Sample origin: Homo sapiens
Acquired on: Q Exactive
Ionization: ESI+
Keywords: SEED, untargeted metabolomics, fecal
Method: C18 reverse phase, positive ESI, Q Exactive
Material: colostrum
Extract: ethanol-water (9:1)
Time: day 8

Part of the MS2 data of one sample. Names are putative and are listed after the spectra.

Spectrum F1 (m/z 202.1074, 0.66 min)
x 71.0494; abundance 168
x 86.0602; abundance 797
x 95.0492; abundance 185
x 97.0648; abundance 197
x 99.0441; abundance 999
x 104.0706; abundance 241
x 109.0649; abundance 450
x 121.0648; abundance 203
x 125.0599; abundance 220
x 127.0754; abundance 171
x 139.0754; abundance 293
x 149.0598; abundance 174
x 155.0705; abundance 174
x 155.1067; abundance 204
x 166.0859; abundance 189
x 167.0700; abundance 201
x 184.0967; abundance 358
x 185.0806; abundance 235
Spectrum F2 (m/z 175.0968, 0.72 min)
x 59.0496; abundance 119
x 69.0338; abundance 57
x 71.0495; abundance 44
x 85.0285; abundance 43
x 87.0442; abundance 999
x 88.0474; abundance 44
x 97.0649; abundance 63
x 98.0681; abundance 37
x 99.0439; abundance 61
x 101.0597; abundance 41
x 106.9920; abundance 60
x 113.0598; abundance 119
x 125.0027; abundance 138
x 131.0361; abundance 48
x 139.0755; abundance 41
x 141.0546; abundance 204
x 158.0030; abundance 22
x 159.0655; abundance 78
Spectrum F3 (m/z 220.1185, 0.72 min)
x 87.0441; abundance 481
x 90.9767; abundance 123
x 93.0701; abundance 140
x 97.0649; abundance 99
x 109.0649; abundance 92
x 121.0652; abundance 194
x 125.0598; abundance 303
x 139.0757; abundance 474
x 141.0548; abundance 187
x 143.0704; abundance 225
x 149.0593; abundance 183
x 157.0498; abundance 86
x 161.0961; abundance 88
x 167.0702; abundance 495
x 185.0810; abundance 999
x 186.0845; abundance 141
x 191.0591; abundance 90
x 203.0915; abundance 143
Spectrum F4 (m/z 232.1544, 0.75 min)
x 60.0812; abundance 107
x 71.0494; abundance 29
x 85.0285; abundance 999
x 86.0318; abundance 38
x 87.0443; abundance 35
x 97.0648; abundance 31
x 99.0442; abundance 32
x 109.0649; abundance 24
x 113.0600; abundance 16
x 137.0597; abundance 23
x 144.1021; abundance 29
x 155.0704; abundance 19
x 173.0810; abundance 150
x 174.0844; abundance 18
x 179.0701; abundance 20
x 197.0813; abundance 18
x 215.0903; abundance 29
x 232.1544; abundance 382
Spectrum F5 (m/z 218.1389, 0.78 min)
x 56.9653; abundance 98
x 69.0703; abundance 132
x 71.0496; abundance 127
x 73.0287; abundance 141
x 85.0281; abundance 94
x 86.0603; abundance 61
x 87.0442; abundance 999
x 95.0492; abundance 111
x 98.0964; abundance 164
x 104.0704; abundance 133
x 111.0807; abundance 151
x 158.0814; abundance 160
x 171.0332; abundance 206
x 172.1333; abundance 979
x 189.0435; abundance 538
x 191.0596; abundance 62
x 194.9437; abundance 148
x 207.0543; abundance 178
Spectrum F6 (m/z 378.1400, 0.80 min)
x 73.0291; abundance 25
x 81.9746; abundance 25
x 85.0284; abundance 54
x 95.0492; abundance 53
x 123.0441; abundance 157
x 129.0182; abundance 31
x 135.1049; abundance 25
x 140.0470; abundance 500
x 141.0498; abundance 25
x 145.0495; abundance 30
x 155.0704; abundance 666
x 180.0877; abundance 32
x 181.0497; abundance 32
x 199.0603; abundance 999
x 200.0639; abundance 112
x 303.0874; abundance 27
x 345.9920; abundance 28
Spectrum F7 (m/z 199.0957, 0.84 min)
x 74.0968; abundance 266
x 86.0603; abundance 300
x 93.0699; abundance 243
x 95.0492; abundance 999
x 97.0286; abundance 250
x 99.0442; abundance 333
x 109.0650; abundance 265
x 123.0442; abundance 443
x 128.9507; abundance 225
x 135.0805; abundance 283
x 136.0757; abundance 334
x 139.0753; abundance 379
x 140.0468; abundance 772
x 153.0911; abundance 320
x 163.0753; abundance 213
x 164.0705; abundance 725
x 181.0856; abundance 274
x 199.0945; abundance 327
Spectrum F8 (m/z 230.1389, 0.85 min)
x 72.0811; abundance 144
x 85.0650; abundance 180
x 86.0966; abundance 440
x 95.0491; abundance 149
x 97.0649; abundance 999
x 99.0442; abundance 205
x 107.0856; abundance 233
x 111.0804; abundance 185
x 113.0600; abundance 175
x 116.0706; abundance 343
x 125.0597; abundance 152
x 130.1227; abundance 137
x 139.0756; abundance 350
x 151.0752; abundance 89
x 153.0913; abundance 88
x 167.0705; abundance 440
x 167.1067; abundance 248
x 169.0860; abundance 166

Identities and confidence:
F1 (202.1074): The ion is C9H16NO4+.
Peak assignments: 185.0806 C9H13O4+ | 184.0967 C9H14NO3+ | 167.0700 C9H11O3+ | 166.0859 C9H12NO2+ | 155.0705 C8H11O3+ | 149.0598 C9H9O2+ | 139.0754 C8H11O2+ | 127.0754 C7H11O2+ | 125.0599 C7H9O2+ | 121.0648 C8H9O+ | 109.0649 C7H9O+ | 104.0706 C4H10NO2+ | 99.0441 C5H7O2+ | 97.0648 C6H9O+ | 95.0492 C6H7O+ | 86.0602 C4H8NO+ | 71.0494 C4H7O+
F2 (175.0968): The ion is C8H15O4+.
Peak assignments: 159.0655 C7H11O4+ | 141.0546 C7H9O3+ | 139.0755 C8H11O2+ | 113.0598 C6H9O2+ | 101.0597 C5H9O2+ | 99.0439 C5H7O2+ | 97.0649 C6H9O+ | 87.0442 C4H7O2+ | 85.0285 C4H5O2+ | 71.0495 C4H7O+ | 69.0338 C4H5O+ | 59.0496 C3H7O+
F3 (220.1185): The ion is C9H18NO5+.
Peak assignments: 203.0915 C9H15O5+ | 185.0810 C9H13O4+ | 167.0702 C9H11O3+ | 157.0498 C7H9O4+ | 149.0593 C9H9O2+ | 143.0704 C7H11O3+ | 141.0548 C7H9O3+ | 139.0757 C8H11O2+ | 125.0598 C7H9O2+ | 121.0652 C8H9O+ | 109.0649 C7H9O+ | 97.0649 C6H9O+ | 93.0701 C7H9+ | 87.0441 C4H7O2+
F4 (232.1544): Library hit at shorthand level: CAR 4:0 | C11H21NO4 | [M+H]+. Branching and the place of the chain on the backbone are not determined. Belongs to acylcarnitine.
Peak assignments: 232.1544 C11H22NO4+ precursor | 173.0810 C8H13O4+ | 144.1021 C7H14NO2+ | 85.0285 C4H5O2+ | 71.0494 C4H7O+ | 60.0812 C3H10N+
F5 (218.1389): The ion is C10H20NO4+.
Peak assignments: 172.1333 C9H18NO2+ | 158.0814 C7H12NO3+ | 111.0807 C7H11O+ | 104.0704 C4H10NO2+ | 98.0964 C6H12N+ | 95.0492 C6H7O+ | 87.0442 C4H7O2+ | 86.0603 C4H8NO+ | 85.0281 C4H5O2+ | 73.0287 C3H5O2+ | 71.0496 C4H7O+ | 69.0703 C5H9+
F6 (378.1400): Glucosyringic acid, COc1cc(C(=O)O)cc(OC)c1OC1OC(CO)C(O)C(O)C1O or a close isomer (C15H20O10, [M+NH4]+). Class: Tannins.
Structure candidates for C15H20O10 [M+NH4]+, most likely first: Glucosyringic acid, COc1cc(C(=O)O)cc(OC)c1OC1OC(CO)C(O)C(O)C1O, p=0.40 | Benzoic acid + 1O, 2MeO, O-Hex, COc1cc(C(=O)OC2OC(CO)C(O)C(O)C2O)cc(OC)c1O, p=0.12 | not listed, p=0.48
Peak assignments: 199.0603 C9H11O5+ | 155.0704 C8H11O3+ | 140.0470 C7H8O3+• | 123.0441 C7H7O2+ | 95.0492 C6H7O+ | 85.0284 C4H5O2+
F7 (199.0957): Ion C10H15O4+, likely [M+H]+ of C10H14O4; structure open.
Peak assignments: 199.0945 C10H15O4+ precursor | 181.0856 C10H13O3+ | 163.0753 C10H11O2+ | 153.0911 C9H13O2+ | 140.0468 C7H8O3+• | 139.0753 C8H11O2+ | 135.0805 C9H11O+ | 123.0442 C7H7O2+ | 109.0650 C7H9O+ | 99.0442 C5H7O2+ | 97.0286 C5H5O2+ | 95.0492 C6H7O+ | 93.0699 C7H9+
F8 (230.1389): The ion is C11H20NO4+.
Peak assignments: 169.0860 C9H13O3+ | 167.1067 C10H15O2+ | 167.0705 C9H11O3+ | 153.0913 C9H13O2+ | 151.0752 C9H11O2+ | 139.0756 C8H11O2+ | 125.0597 C7H9O2+ | 113.0600 C6H9O2+ | 111.0804 C7H11O+ | 107.0856 C8H11+ | 99.0442 C5H7O2+ | 97.0649 C6H9O+ | 95.0491 C6H7O+ | 85.0650 C5H9O+
